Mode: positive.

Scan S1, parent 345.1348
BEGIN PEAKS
[245.1073 247] C17H13N2+
[246.1082 67]
[255.0925 518] C18H11N2+ (loss of C2H6N2O2)
[256.0978 124]
[257.1071 89] C18H13N2+ (loss of C2H4N2O2)
[260.0891 36]
[260.1192 44] C17H14N3+ (loss of C3H3NO2)
[270.1017 49] C18H12N3+ (loss of C2H5NO2)
[271.0907 82]
[271.1111 49]
[272.1195 96] C18H14N3+ (loss of C2H3NO2)
[273.1042 288] C18H13N2O+ (loss of C2H4N2O)
[274.1038 81]
[282.1031 835] C19H12N3+ (loss of CH5NO2)
[283.0922 153]
[284.1086 46]
[286.1009 38]
[288.1132 87] C18H14N3O+ (loss of C2H3NO)
[300.1142 1000] C19H14N3O+ (loss of CH3NO)
[301.1169 186]
[310.0985 187] C20H12N3O+ (loss of H2O + NH3)
[311.0999 60]
[316.1086 216] C19H14N3O2+ (loss of CH3N)
[317.1096 39]
[327.1220 141] C20H15N4O+ (loss of H2O)
[328.1084 262] C20H14N3O2+ (loss of NH3)
[329.1092 80]
[345.1343 946] C20H17N4O2+ (precursor)
END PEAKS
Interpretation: C20H17N4O2+; most likely C20H16N4O2 as [M+H]+. No structure assigned. tR 222 s.

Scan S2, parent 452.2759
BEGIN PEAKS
[64.0067 56]
[96.0880 47]
[107.0846 53] C8H11+
[121.0975 61]
[149.0601 109] C9H9O2+
[179.0286 58]
[195.1761 55] C13H23O+
[215.1418 106] C15H19O+
[219.1408 74]
[219.2113 46] C16H27+
[223.1406 57]
[226.1393 70]
[237.2168 50]
[280.2651 41] C18H34NO+
[296.0533 56]
[311.2590 1000] C19H35O3+
[312.2624 266]
[334.0961 42]
[337.1002 78]
[410.1726 42]
[425.3044 48]
[435.2702 45]
[450.2520 54]
END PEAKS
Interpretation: Fragments are those of a lysophosphatidylethanolamine. Mass fits LPE 16:1, C21H42NO7P, as [M+H]+. tR 417 s.

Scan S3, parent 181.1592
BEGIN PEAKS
[93.0724 24]
[95.0858 45] C7H11+ (loss of C5H10O)
[97.0638 74] C6H9O+ (loss of C6H12)
[105.0746 28]
[108.0889 22]
[109.0647 49] C7H9O+ (loss of C5H12)
[111.0808 39] C7H11O+ (loss of C5H10)
[121.1030 49]
[123.0448 28]
[125.0954 50] C8H13O+ (loss of C4H8)
[137.1365 21]
[163.0177 35]
[177.0864 27]
[179.1453 21]
[181.1595 1000] C12H21O+ (precursor)
END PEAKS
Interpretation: C12H21O+; most likely C12H20O as [M+H]+. No structure assigned. tR 425 s.
Chance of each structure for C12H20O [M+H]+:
- 3,5-dimethyl-2-pentylcyclopent-2-en-1-one, CCCCCC1=C(C)CC(C)C1=O 0.12
- Homodihydrojasmone, CCCCCCC1=C(C)CCC1=O 0.09
- 2,2,7a-trimethyl-1,3,3a,4,6,7-hexahydroinden-5-one, CC1(C)CC2CC(=O)CCC2(C)C1 0.03
- something else 0.76

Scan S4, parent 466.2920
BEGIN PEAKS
[95.0839 46]
[97.1017 54] C7H13+
[111.1147 43]
[121.1045 41]
[125.0973 48] C8H13O+
[135.1187 35]
[184.0756 53] C12H10NO+
[216.0663 50]
[223.0931 42]
[233.1506 62]
[233.2269 45] C17H29+
[235.2533 53]
[251.2400 50]
[257.1564 43]
[261.1830 43]
[269.0659 34]
[294.2760 101]
[295.2826 40]
[325.2745 1000] C20H37O3+
[326.2765 291]
[369.2189 38]
[405.2357 77]
[406.3049 35]
[423.3018 45]
[447.2380 41]
[448.2762 59]
[449.2808 48]
[466.2915 135] C22H45NO7P+ (precursor)
END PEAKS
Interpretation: The ion is C22H45NO7P+. Likely class: Glycerophospholipids. tR 439 s.

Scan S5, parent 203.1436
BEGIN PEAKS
[119.0854 77] C9H11+ (loss of C5H8O)
[128.0707 34]
[129.0720 37]
[131.0512 34]
[131.0858 48] C10H11+ (loss of C4H8O)
[133.1025 37] C10H13+ (loss of C4H6O)
[141.0699 43] C11H9+ (loss of C3H10O)
[142.0774 35]
[143.0863 39] C11H11+ (loss of C3H8O)
[145.0041 35]
[146.0732 39]
[152.0564 36]
[154.0779 36]
[155.0866 177] C12H11+ (loss of C2H8O)
[156.0933 81]
[157.0996 107]
[159.0817 35] C11H11O+ (loss of C3H8)
[159.1162 49] C12H15+ (loss of C2H4O)
[160.0884 92]
[161.0948 60]
[161.1332 52] C12H17+ (loss of C2H2O)
[170.1093 367]
[171.1115 87]
[173.0971 45] C12H13O+ (loss of C2H6)
[174.1050 34]
[185.1325 228] C14H17+ (loss of H2O)
[186.1357 40]
[203.1437 1000] C14H19O+ (precursor)
END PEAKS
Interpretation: The ion is C14H19O+. tR 449 s.

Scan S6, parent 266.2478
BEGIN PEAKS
[107.0854 69] C8H11+
[108.0824 49]
[109.1013 72] C8H13+
[111.0809 86] C7H11O+
[111.1159 114] C8H15+
[112.0866 52]
[114.0406 48]
[121.0883 47]
[122.0944 99]
[124.1125 55] C8H14N+
[125.0864 47]
[126.0905 95] C7H12NO+
[137.0591 47]
[137.1323 45] C10H17+
[147.8860 55]
[163.1492 48] C12H19+
[205.1881 50]
[206.1904 41] C14H24N+ (loss of C3H8O)
[207.2088 69]
[209.1912 587] C14H25O+ (loss of C3H7N)
[210.1950 59]
[234.2166 45]
[248.1692 65]
[248.2364 51] C17H30N+ (loss of H2O)
[249.2221 73] C17H29O+ (loss of NH3)
[251.2003 56]
[257.1451 44]
[266.2502 1000] C17H32NO+ (precursor)
END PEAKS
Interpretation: The ion is C17H32NO+. tR 480 s.

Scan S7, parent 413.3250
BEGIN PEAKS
[91.0530 18]
[95.0853 50] C7H11+
[109.0983 29]
[119.0906 19]
[120.0976 21]
[121.1007 38]
[135.1161 65] C10H15+
[137.1308 25]
[149.1332 32]
[151.1458 31]
[184.0778 34]
[209.1920 96] C14H25O+
[215.1359 27]
[231.1700 31]
[253.2168 22]
[262.0718 19]
[331.2989 23]
[349.3090 103] C23H41O2+ (loss of CH2O2 + H2O)
[350.3105 67]
[367.3210 1000] C23H43O3+ (loss of CH2O2)
[368.3239 231]
[369.3227 47]
[374.2725 20]
[377.3087 21]
[395.3136 35]
[397.2921 19]
[411.3008 20]
[413.3227 45] C24H45O5+ (precursor)
END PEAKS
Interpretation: The ion is C24H45O5+. tR 482 s.

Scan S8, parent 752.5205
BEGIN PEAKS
[98.9862 60]
[124.9996 80] C2H6O4P+
[153.0541 86] C8H9O3+
[163.0832 76]
[184.0738 1000] C5H15NO4P+
[273.0900 103]
[274.0950 53]
[353.1869 65] C19H30O4P+
[365.1337 38]
[375.2493 161]
[376.0175 68]
[376.2508 39]
[383.1958 55]
[421.2406 55]
[524.3142 40] C28H47NO6P+
[612.0431 64]
[752.5209 345] C42H75NO8P+ (precursor)
END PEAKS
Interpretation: [M+H]+ of PC 34:5, C42H74NO8P (rule-based lipid annotation). tR 492 s.

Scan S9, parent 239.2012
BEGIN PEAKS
[96.0891 23]
[105.0348 49]
[107.0847 33] C8H11+
[109.0650 52] C7H9O+
[109.1000 27]
[111.0803 33] C7H11O+
[117.0699 21] C9H9+
[121.1088 32]
[122.0342 23]
[123.1144 27]
[124.1192 22]
[126.1079 24]
[131.8308 27]
[154.1620 20]
[155.1102 30]
[158.0257 21]
[158.1633 21]
[163.0778 29]
[180.1082 22]
[183.1388 417] C11H19O2+ (loss of C4H8)
[193.1949 45] C14H25+ (loss of CH2O2)
[204.1200 22]
[211.2113 25]
[221.1934 36]
[223.1625 25]
[237.1847 56]
[237.2218 43]
[239.2010 1000] C15H27O2+ (precursor)
END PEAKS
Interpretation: The ion is C15H27O2+. tR 500 s.

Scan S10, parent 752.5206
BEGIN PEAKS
[124.9991 155] C2H6O4P+
[166.0617 44]
[184.0733 1000] C5H15NO4P+
[185.0764 65]
[186.0783 79]
[255.0685 49]
[267.7853 48]
[311.2731 58] C23H35+
[335.2348 42] C17H36O4P+
[337.1007 33]
[365.1394 32]
[365.2095 52]
[367.3137 32]
[373.2729 49] C24H37O3+
[388.2423 79]
[455.2738 35]
[461.1236 37]
[461.2715 33]
[462.2806 193] C26H41NO4P+
[463.2569 61]
[463.2912 49]
[466.3103 47] C26H45NO4P+
[496.3360 42]
[498.3418 37]
[748.5894 34]
[749.5741 38]
[750.6042 41]
[752.5219 894] C42H75NO8P+ (precursor)
END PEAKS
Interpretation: Level 3: PC 34:5 | C42H74NO8P | [M+H]+. Only the total of carbons and double bonds is known. tR 515 s.

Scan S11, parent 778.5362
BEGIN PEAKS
[124.9984 57]
[145.1536 87]
[146.9755 126]
[151.1176 77]
[153.0565 54]
[168.0825 60] C12H10N+
[184.0730 1000] C5H15NO4P+
[185.0762 136]
[273.0897 77]
[325.2797 77]
[337.1126 52]
[355.2949 52]
[463.2750 61]
[465.2670 81]
[467.2847 106]
[469.2317 79]
[476.3148 83] C24H47NO6P+
[481.3303 107]
[764.5561 54]
[775.3723 50]
[776.4731 54]
[778.5356 494] C44H77NO8P+ (precursor)
END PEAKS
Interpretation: PC 36:6, C44H76NO8P, [M+H]+; phosphatidylcholine by its class-specific fragments. tR 527 s.

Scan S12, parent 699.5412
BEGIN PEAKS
[131.0807 79] C5H11N2O2+
[184.0254 78]
[184.0727 1000] C5H15NO4P+
[185.0775 127]
[229.0555 101]
[258.1555 86]
[311.2570 205] C19H35O3+
[334.1689 53]
[337.1006 149]
[353.2162 66]
[385.2498 73]
[415.2914 79] C18H44N2O6P+
[560.4166 90]
[696.4823 55]
[699.5382 540] C39H76N2O6P+ (precursor)
END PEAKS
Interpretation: [M+H]+ of SM 34:3;O2, C39H75N2O6P (rule-based lipid annotation). tR 529 s.

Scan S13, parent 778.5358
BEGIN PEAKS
[109.0439 72]
[124.9993 47] C2H6O4P+
[184.0742 1000] C5H15NO4P+
[185.0788 147]
[287.2049 54]
[335.2221 97] C20H31O4+
[337.0955 70]
[450.2974 50] C22H45NO6P+
[465.2712 50]
[505.3204 45]
[586.6581 74]
[591.5758 50]
[592.5745 56]
[744.3165 45]
[760.4308 78]
[765.5475 48]
[774.5092 60]
[774.6019 87]
[774.9782 68]
[775.5792 45]
[776.5619 106]
[778.5248 222]
END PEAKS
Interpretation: PC 36:6, C44H76NO8P, [M+H]+; phosphatidylcholine by its class-specific fragments. tR 559 s.

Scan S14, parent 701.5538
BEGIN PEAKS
[124.9960 35]
[153.0553 44] C8H9O3+
[164.0056 37]
[184.0734 1000] C5H15NO4P+
[185.0761 110]
[186.0883 40]
[229.0509 29]
[325.2706 37]
[337.1062 57]
[408.2733 46]
[418.3013 33]
[421.2513 68]
[564.5105 61] C32H71NO4P+
[644.3610 44]
[698.5466 33]
[699.5471 55]
[701.5577 127] C39H78N2O6P+ (precursor)
END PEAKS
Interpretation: [M+H]+ of SM 34:2;O2, C39H77N2O6P. tR 559 s.

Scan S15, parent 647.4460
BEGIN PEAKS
[172.0780 33]
[184.0709 25]
[223.0946 88] C10H16NaO4+
[233.9028 33]
[247.1982 22]
[333.1652 126]
[333.2081 34]
[334.1685 21]
[335.2203 1000]
[336.2252 341]
[337.1055 456]
[337.2276 47]
[338.1117 30]
[339.1132 38]
[339.2470 34]
[366.1362 47]
[435.2812 24]
[621.4074 35]
[644.5043 40]
[644.5858 27]
END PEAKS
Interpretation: The ion is C36H64NaO8+. tR 561 s.

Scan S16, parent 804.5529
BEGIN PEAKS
[117.0700 52] C9H9+
[122.1089 53]
[137.1342 37]
[151.1128 53] C10H15O+
[168.0801 71]
[184.0741 1000] C5H15NO4P+
[185.0737 83]
[250.2540 67] C17H32N+
[300.2863 42]
[336.2260 34]
[418.2940 60] C25H40NO4+
[493.3330 41]
[495.3076 57]
[547.4200 46]
[552.3179 44]
[617.5543 49]
[623.4847 35]
[739.5195 43]
[784.5707 60]
[800.5273 37]
[801.5185 37]
[801.5748 62]
[802.6582 52]
[804.5502 404] C46H79NO8P+ (precursor)
END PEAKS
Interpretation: [M+H]+ of PC 38:7, C46H78NO8P (rule-based lipid annotation). Sum composition; the individual chains are not resolved. tR 562 s.

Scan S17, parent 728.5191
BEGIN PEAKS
[125.0027 38]
[138.0941 51]
[163.1162 61]
[184.0732 1000] C5H15NO4P+
[185.0755 51]
[313.2812 61]
[333.1720 38]
[335.2185 61]
[336.1655 36]
[337.1075 136]
[338.1086 62]
[388.1184 51]
[399.1966 56]
[413.2738 48]
[416.2814 38]
[418.2885 59]
[419.2971 113]
[421.2592 109]
[495.0776 53]
[725.5277 49]
[728.5214 316] C40H75NO8P+ (precursor)
END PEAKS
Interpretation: PC 32:3, C40H74NO8P, [M+H]+; phosphatidylcholine by its class-specific fragments. tR 563 s.

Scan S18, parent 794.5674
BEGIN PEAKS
[97.0272 73]
[98.9840 56] H4O4P+
[104.1063 54] C5H14NO+
[104.9808 84] C2HO5+
[125.0001 63] C2H6O4P+
[130.0625 77]
[184.0736 1000] C5H15NO4P+
[185.0795 58]
[186.0772 51]
[337.1123 124]
[435.2138 88]
[483.3144 56]
[485.3211 48] C23H50O8P+
[537.3388 52]
[540.2980 51]
[609.4824 70] C33H70O7P+
[628.5743 56]
[737.6472 78]
[790.5164 80]
[790.5714 63]
[791.4993 68]
[791.6454 89]
[792.5365 108]
[792.6245 61]
[792.6761 54]
[794.5670 161] C45H81NO8P+ (precursor)
END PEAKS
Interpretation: The ion is C45H81NO8P+. Likely class: Glycerophospholipids. tR 589 s.

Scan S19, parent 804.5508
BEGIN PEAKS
[124.9987 31]
[155.0116 20]
[168.0843 26]
[184.0742 1000] C5H15NO4P+
[185.0776 62]
[186.0734 26]
[214.9726 26]
[231.1772 35]
[277.1830 24]
[309.3182 30]
[313.2692 24]
[333.1776 22]
[337.0977 44] C20H18O3P+
[350.2990 24]
[449.3294 20]
[489.3185 61]
[546.3560 29]
[603.4955 55]
[604.4866 40]
[621.5049 72]
[622.5119 23]
[701.4575 21]
[769.5456 26]
[788.5054 68]
[801.5222 34]
[801.5956 46]
[802.6132 29]
[804.5545 267] C46H79NO8P+ (precursor)
END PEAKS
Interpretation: Level 3: PC 38:7 | C46H78NO8P | [M+H]+. Sum composition; the individual chains are not resolved. tR 596 s.

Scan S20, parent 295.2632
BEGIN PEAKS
[95.0845 78] C7H11+
[96.0810 37]
[99.0437 56] C5H7O2+
[109.0634 62]
[109.1003 61] C8H13+
[119.0839 28]
[120.0873 29]
[123.0816 67] C8H11O+
[126.0930 36]
[133.1040 27]
[137.0943 29]
[137.8722 40]
[141.1355 39]
[149.1354 35]
[155.1069 1000] C9H15O2+
[155.1439 56] C10H19O+
[156.1087 99]
[183.1372 56] C11H19O2+
[197.1593 47]
[221.1194 62]
[237.2310 32]
[250.1533 41]
[252.2634 28]
[259.2336 39]
[277.2525 86] C19H33O+ (loss of H2O)
[277.2932 40]
[293.2495 27]
[295.2639 902] C19H35O2+ (precursor)
END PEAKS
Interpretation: The ion is C19H35O2+. tR 597 s.

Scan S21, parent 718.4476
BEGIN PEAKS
[111.0425 19]
[113.0742 21]
[124.9996 41] C2H6O4P+
[177.0492 20]
[184.0736 1000] C5H15NO4P+
[185.0773 52]
[227.1031 28]
[249.1096 30]
[260.1625 26]
[311.2554 19]
[316.1544 25]
[323.2063 19]
[331.2302 26]
[334.1674 25]
[430.2314 18]
[479.3189 23]
[552.3665 20]
[577.5189 23]
[598.4094 17]
[602.3672 18]
[660.4198 22]
[661.4586 20]
[714.5600 31]
[715.4431 47]
[715.5778 32]
[716.4400 36]
[716.5885 25]
[718.4445 110] C40H65NO8P+ (precursor)
END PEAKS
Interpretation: Fragments are those of a phosphatidylcholine. Mass fits PC 32:8, C40H64NO8P, as [M+H]+. Sum composition; the individual chains are not resolved. tR 603 s.

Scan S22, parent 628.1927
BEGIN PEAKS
[149.0438 94] C5H9O5+
[167.0533 92]
[209.0164 130]
[223.0643 541]
[225.0432 173]
[226.0441 90]
[266.9984 140] C7H7O11+
[267.9952 133] C6H6NO11+
[281.0488 264] C9H13O10+
[285.0119 216]
[286.0136 166]
[287.0063 120]
[293.1715 143]
[297.0791 154]
[299.0602 292] C9H15O11+
[300.0634 96]
[301.0615 100]
[341.0233 125]
[343.0132 94] C9H11O14+
[355.0697 540]
[357.0673 107] C11H17O13+
[371.1021 1000]
[372.1011 339]
[373.0959 326] C12H21O13+
[374.0918 109] C11H20NO13+
[429.0880 123] C14H21O15+
[445.1210 282] C15H25O15+
[447.1235 127]
END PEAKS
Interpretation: Precursor ion composition C27H34NO16+; no structure assigned. tR 611 s.

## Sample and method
Species: Tunicata
Instrument: Bruker Maxis qTOF
Preparation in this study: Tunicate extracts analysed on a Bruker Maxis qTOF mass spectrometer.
This injection: material: tunicate extract; method: Bruker Maxis qTOF; setting: South Africa marine collection
Study: South African Tunicate Collection
